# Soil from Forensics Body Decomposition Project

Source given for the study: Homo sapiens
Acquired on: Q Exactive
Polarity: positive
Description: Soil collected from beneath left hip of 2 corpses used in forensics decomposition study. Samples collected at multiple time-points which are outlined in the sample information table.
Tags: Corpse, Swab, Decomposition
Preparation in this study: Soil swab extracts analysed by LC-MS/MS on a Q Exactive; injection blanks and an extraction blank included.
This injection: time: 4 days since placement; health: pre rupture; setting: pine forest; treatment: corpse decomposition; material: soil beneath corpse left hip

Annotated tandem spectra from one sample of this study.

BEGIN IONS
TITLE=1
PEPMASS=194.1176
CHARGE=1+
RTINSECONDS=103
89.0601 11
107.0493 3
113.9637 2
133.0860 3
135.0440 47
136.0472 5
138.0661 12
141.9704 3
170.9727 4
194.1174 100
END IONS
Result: Composition C11H16NO2+; not identified further.
Peaks: 194.1174 = C11H16NO2+ precursor | 135.0440 = C8H7O2+ (loss of C3H9N) | 107.0493 = C7H7O+ (loss of C4H9NO)

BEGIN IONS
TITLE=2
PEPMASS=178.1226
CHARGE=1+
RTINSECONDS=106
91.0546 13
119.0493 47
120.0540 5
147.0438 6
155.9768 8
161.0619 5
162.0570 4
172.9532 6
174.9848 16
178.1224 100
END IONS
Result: Composition C11H16NO+; not identified further.
Peaks: 178.1224 = C11H16NO+ precursor | 119.0493 = C8H7O+ (loss of C3H9N) | 91.0546 = C7H7+ (loss of C4H9NO)

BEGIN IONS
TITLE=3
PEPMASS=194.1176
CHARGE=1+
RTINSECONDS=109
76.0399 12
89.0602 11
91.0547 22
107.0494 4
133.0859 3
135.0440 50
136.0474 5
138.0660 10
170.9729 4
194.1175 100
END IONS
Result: Composition C11H16NO2+; not identified further.
Peaks: 194.1175 = C11H16NO2+ precursor | 135.0440 = C8H7O2+ (loss of C3H9N) | 107.0494 = C7H7O+ (loss of C4H9NO) | 91.0547 = C7H7+ (loss of C4H9NO2) | 76.0399 = C2H6NO2+ (loss of C9H10)

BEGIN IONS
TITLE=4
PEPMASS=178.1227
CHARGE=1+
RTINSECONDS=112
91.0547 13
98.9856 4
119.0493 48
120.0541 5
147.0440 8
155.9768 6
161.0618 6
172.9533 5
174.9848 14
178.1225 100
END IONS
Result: Composition C11H16NO+; not identified further.
Peaks: 178.1225 = C11H16NO+ precursor | 119.0493 = C8H7O+ (loss of C3H9N) | 91.0547 = C7H7+ (loss of C4H9NO)

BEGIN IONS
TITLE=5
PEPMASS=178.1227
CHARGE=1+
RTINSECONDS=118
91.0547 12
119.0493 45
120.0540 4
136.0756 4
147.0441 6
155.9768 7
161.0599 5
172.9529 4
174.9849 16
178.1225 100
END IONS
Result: Composition C11H16NO+; not identified further.
Peaks: 178.1225 = C11H16NO+ precursor | 136.0756 = C8H10NO+ (loss of C3H6) | 119.0493 = C8H7O+ (loss of C3H9N) | 91.0547 = C7H7+ (loss of C4H9NO)

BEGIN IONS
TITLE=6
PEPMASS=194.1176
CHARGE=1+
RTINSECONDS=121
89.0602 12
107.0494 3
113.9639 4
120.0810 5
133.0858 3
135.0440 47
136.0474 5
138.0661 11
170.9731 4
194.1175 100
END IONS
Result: Composition C11H16NO2+; not identified further.
Peaks: 194.1175 = C11H16NO2+ precursor | 135.0440 = C8H7O2+ (loss of C3H9N) | 120.0810 = C8H10N+ (loss of C3H6O2) | 107.0494 = C7H7O+ (loss of C4H9NO)

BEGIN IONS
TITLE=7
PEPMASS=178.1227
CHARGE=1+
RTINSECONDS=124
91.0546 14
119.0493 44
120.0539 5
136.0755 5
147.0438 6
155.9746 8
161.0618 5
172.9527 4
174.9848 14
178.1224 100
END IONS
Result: Composition C11H16NO+; not identified further.
Peaks: 178.1224 = C11H16NO+ precursor | 136.0755 = C8H10NO+ (loss of C3H6) | 119.0493 = C8H7O+ (loss of C3H9N) | 91.0546 = C7H7+ (loss of C4H9NO)
Structure candidates for C11H16NO [M]+, most likely first: trimethyl(phenacyl)azanium, C[N+](C)(C)CC(=O)c1ccccc1 15% | [(E)-2-(4-hydroxyphenyl)ethenyl]-trimethylazanium, C[N+](C)(C)C=Cc1ccc(O)cc1 5% | trimethyl-(4-methylbenzoyl)azanium, Cc1ccc(C(=O)[N+](C)(C)C)cc1 3% | not listed 77%

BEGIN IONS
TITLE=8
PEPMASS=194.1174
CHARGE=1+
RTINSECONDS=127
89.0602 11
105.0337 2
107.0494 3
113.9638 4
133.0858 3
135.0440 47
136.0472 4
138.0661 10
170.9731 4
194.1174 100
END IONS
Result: Composition C11H16NO2+; not identified further.
Peaks: 194.1174 = C11H16NO2+ precursor | 135.0440 = C8H7O2+ (loss of C3H9N) | 107.0494 = C7H7O+ (loss of C4H9NO) | 105.0337 = C7H5O+ (loss of C4H11NO)

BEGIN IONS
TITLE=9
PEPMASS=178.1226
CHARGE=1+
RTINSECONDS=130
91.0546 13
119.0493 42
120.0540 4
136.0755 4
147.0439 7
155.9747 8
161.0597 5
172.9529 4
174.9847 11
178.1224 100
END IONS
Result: Composition C11H16NO+; not identified further.
Peaks: 178.1224 = C11H16NO+ precursor | 136.0755 = C8H10NO+ (loss of C3H6) | 119.0493 = C8H7O+ (loss of C3H9N) | 91.0546 = C7H7+ (loss of C4H9NO)

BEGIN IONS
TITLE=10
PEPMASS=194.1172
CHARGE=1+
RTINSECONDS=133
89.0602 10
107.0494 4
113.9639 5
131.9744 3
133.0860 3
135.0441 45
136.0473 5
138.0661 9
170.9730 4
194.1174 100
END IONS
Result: Composition C11H16NO2+; not identified further.
Peaks: 194.1174 = C11H16NO2+ precursor | 135.0441 = C8H7O2+ (loss of C3H9N) | 107.0494 = C7H7O+ (loss of C4H9NO)

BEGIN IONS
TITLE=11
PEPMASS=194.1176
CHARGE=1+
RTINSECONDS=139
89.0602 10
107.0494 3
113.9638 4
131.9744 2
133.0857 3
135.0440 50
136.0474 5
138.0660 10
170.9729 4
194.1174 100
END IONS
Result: Composition C11H16NO2+; not identified further.
Peaks: 194.1174 = C11H16NO2+ precursor | 135.0440 = C8H7O2+ (loss of C3H9N) | 107.0494 = C7H7O+ (loss of C4H9NO)

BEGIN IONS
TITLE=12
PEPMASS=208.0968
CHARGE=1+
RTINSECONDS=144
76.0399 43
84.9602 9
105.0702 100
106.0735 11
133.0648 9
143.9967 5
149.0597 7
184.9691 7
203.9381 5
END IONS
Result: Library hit: Phenylpropionylglycine; C11H13NO3; [M+H]+; O=C(O)CNC(=O)CCc1ccccc1. A positional isomer or stereoisomer could give the same spectrum. Compound class: Organic acids and derivatives / Carboxylic acids and derivatives.
Peaks: 149.0597 = C9H9O2+ (loss of C2H5NO) | 133.0648 = C9H9O+ (loss of C2H5NO2) | 105.0702 = C8H9+ (loss of C3H5NO3) | 76.0399 = C2H6NO2+ (loss of C9H8O)

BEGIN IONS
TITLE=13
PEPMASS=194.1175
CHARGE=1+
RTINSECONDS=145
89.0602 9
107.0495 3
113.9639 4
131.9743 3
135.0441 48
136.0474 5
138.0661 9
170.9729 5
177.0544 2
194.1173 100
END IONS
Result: Composition C11H16NO2+; not identified further.
Peaks: 194.1173 = C11H16NO2+ precursor | 135.0441 = C8H7O2+ (loss of C3H9N) | 107.0495 = C7H7O+ (loss of C4H9NO)

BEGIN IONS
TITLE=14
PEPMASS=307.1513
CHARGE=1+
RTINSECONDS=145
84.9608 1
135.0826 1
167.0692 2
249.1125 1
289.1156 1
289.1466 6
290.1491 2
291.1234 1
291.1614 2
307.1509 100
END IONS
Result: No annotation.

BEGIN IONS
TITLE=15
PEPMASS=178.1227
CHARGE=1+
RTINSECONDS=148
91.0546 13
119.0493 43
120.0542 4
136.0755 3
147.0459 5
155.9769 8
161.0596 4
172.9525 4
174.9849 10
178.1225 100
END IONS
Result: Composition C11H16NO+; not identified further.
Peaks: 178.1225 = C11H16NO+ precursor | 136.0755 = C8H10NO+ (loss of C3H6) | 119.0493 = C8H7O+ (loss of C3H9N) | 91.0546 = C7H7+ (loss of C4H9NO)

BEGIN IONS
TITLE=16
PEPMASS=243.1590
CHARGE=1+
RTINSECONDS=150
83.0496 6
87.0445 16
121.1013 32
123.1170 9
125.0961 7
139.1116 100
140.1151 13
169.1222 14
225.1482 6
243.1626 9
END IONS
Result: C13H23O4+; most likely C13H22O4 as [M+H]+. No structure assigned.
Peaks: 225.1482 = C13H21O3+ (loss of H2O) | 169.1222 = C10H17O2+ (loss of C3H6O2) | 139.1116 = C9H15O+ (loss of C4H8O3) | 125.0961 = C8H13O+ (loss of C5H10O3) | 123.1170 = C9H15+ (loss of C4H8O4) | 87.0445 = C4H7O2+ (loss of C9H16O2) | 83.0496 = C5H7O+ (loss of C8H16O3)

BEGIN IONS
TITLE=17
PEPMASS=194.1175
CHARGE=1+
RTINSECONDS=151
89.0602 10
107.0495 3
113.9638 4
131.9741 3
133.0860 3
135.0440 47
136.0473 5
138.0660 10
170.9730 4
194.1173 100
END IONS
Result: Composition C11H16NO2+; not identified further.
Peaks: 194.1173 = C11H16NO2+ precursor | 135.0440 = C8H7O2+ (loss of C3H9N) | 107.0495 = C7H7O+ (loss of C4H9NO)

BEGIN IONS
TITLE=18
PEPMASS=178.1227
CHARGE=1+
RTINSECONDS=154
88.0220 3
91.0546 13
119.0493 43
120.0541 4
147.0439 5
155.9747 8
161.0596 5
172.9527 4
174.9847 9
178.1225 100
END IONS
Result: Composition C11H16NO+; not identified further.
Peaks: 178.1225 = C11H16NO+ precursor | 119.0493 = C8H7O+ (loss of C3H9N) | 91.0546 = C7H7+ (loss of C4H9NO)

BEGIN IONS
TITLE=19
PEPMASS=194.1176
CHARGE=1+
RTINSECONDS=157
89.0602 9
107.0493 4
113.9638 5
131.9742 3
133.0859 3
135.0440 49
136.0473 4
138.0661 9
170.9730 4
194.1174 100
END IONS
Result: Composition C11H16NO2+; not identified further.
Peaks: 194.1174 = C11H16NO2+ precursor | 135.0440 = C8H7O2+ (loss of C3H9N) | 107.0493 = C7H7O+ (loss of C4H9NO)

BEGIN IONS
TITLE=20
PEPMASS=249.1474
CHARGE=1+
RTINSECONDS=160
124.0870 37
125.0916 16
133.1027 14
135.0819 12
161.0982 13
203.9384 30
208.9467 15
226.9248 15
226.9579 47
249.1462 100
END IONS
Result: No annotation.

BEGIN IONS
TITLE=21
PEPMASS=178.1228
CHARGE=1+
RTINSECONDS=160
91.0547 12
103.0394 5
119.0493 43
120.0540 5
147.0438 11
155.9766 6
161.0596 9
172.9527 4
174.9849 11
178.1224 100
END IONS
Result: Composition C11H16NO+; not identified further.
Peaks: 178.1224 = C11H16NO+ precursor | 119.0493 = C8H7O+ (loss of C3H9N) | 91.0547 = C7H7+ (loss of C4H9NO)

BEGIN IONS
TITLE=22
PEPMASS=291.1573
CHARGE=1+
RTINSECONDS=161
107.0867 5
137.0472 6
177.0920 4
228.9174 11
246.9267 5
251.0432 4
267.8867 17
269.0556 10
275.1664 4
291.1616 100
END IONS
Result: No annotation.

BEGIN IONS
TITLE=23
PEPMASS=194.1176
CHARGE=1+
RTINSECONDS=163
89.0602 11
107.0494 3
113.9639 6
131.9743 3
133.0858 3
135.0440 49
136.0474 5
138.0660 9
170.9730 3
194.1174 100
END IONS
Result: Composition C11H16NO2+; not identified further.
Peaks: 194.1174 = C11H16NO2+ precursor | 135.0440 = C8H7O2+ (loss of C3H9N) | 107.0494 = C7H7O+ (loss of C4H9NO)

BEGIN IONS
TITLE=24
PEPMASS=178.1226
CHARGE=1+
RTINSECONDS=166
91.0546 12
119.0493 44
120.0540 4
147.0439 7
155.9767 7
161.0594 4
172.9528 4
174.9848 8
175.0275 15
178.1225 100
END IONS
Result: Composition C11H16NO+; not identified further.
Peaks: 178.1225 = C11H16NO+ precursor | 119.0493 = C8H7O+ (loss of C3H9N) | 91.0546 = C7H7+ (loss of C4H9NO)

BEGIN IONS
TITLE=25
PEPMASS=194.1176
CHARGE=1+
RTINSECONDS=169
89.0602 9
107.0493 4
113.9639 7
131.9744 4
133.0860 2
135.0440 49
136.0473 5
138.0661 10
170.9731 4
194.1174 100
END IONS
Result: Composition C11H16NO2+; not identified further.
Peaks: 194.1174 = C11H16NO2+ precursor | 135.0440 = C8H7O2+ (loss of C3H9N) | 107.0493 = C7H7O+ (loss of C4H9NO)

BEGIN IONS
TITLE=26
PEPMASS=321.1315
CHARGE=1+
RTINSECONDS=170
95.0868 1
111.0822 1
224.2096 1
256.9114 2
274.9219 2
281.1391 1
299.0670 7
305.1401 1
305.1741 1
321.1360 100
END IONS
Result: Not annotated.

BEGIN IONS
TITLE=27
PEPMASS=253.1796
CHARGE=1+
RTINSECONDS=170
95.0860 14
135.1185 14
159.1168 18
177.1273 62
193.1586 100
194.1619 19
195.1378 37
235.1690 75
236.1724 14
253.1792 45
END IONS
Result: C15H25O3+; most likely C15H24O3 as [M+H]+. No structure assigned.
Peaks: 253.1792 = C15H25O3+ precursor | 235.1690 = C15H23O2+ (loss of H2O) | 195.1378 = C12H19O2+ (loss of C3H6O) | 193.1586 = C13H21O+ (loss of C2H4O2) | 177.1273 = C12H17O+ (loss of C3H8O2) | 159.1168 = C12H15+ (loss of C3H10O3) | 95.0860 = C7H11+ (loss of C8H14O3)

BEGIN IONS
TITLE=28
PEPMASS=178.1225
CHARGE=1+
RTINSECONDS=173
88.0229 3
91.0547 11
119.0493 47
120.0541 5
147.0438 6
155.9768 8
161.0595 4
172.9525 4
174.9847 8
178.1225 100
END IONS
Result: Composition C11H16NO+; not identified further.
Peaks: 178.1225 = C11H16NO+ precursor | 119.0493 = C8H7O+ (loss of C3H9N) | 91.0547 = C7H7+ (loss of C4H9NO)

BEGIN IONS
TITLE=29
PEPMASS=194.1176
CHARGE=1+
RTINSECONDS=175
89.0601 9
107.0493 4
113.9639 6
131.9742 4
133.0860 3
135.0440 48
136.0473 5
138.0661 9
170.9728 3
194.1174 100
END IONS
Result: Composition C11H16NO2+; not identified further.
Peaks: 194.1174 = C11H16NO2+ precursor | 135.0440 = C8H7O2+ (loss of C3H9N) | 107.0493 = C7H7O+ (loss of C4H9NO)

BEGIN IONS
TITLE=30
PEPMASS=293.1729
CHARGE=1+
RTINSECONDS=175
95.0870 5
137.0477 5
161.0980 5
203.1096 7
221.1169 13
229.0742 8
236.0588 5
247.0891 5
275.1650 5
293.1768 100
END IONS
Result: Not annotated.

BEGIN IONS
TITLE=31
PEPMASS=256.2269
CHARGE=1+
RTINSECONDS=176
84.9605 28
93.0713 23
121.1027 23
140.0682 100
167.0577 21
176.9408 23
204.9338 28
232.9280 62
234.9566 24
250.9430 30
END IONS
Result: Unknown.

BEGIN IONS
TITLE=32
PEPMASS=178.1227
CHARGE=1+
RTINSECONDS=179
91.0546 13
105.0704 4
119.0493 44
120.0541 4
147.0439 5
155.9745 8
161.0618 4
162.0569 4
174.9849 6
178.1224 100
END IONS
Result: Composition C11H16NO+; not identified further.
Peaks: 178.1224 = C11H16NO+ precursor | 119.0493 = C8H7O+ (loss of C3H9N) | 105.0704 = C8H9+ (loss of C3H7NO) | 91.0546 = C7H7+ (loss of C4H9NO)

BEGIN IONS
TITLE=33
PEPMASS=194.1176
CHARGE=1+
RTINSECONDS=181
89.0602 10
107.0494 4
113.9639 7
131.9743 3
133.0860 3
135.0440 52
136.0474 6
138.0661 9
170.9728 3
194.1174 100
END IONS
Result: Composition C11H16NO2+; not identified further.
Peaks: 194.1174 = C11H16NO2+ precursor | 135.0440 = C8H7O2+ (loss of C3H9N) | 107.0494 = C7H7O+ (loss of C4H9NO)

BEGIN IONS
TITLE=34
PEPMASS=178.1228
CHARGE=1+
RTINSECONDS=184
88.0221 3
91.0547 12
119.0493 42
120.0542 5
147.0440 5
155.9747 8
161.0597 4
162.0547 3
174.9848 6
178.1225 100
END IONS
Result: Composition C11H16NO+; not identified further.
Peaks: 178.1225 = C11H16NO+ precursor | 119.0493 = C8H7O+ (loss of C3H9N) | 91.0547 = C7H7+ (loss of C4H9NO)

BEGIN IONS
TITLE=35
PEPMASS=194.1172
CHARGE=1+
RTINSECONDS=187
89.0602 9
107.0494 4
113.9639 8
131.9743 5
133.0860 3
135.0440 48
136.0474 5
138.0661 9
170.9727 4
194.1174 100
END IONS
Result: Composition C11H16NO2+; not identified further.
Peaks: 194.1174 = C11H16NO2+ precursor | 135.0440 = C8H7O2+ (loss of C3H9N) | 107.0494 = C7H7O+ (loss of C4H9NO)

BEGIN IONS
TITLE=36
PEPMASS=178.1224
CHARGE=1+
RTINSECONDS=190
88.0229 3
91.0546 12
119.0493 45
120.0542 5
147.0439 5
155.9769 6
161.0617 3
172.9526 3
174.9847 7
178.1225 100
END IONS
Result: Composition C11H16NO+; not identified further.
Peaks: 178.1225 = C11H16NO+ precursor | 119.0493 = C8H7O+ (loss of C3H9N) | 91.0546 = C7H7+ (loss of C4H9NO)

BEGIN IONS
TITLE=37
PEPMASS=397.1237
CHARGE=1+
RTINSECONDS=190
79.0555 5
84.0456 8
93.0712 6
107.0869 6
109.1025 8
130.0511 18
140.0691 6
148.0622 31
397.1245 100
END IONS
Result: No confident match or formula.

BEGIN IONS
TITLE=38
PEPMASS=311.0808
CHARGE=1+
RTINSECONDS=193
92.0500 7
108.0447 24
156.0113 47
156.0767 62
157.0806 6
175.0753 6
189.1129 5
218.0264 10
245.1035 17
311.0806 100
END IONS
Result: [M+H]+ of C12H14N4O4S. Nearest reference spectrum Sulfadimethoxine, COc1cc(NS(=O)(=O)c2ccc(N)cc2)nc(OC)n1; the fit is partial, so an isomer is as likely. Could also be Sulfadoxine (COc1ncnc(NS(=O)(=O)c2ccc(N)cc2)c1OC). Class: Benzene and substituted derivatives.
Peaks: 311.0806 = C12H15N4O4S+ precursor | 245.1035 = C12H13N4O2+ (loss of H2O2S) | 156.0767 = C6H10N3O2+ (loss of C6H5NO2S) | 156.0113 = C6H6NO2S+ (loss of C6H9N3O2) | 108.0447 = C6H6NO+ | 92.0500 = C6H6N+
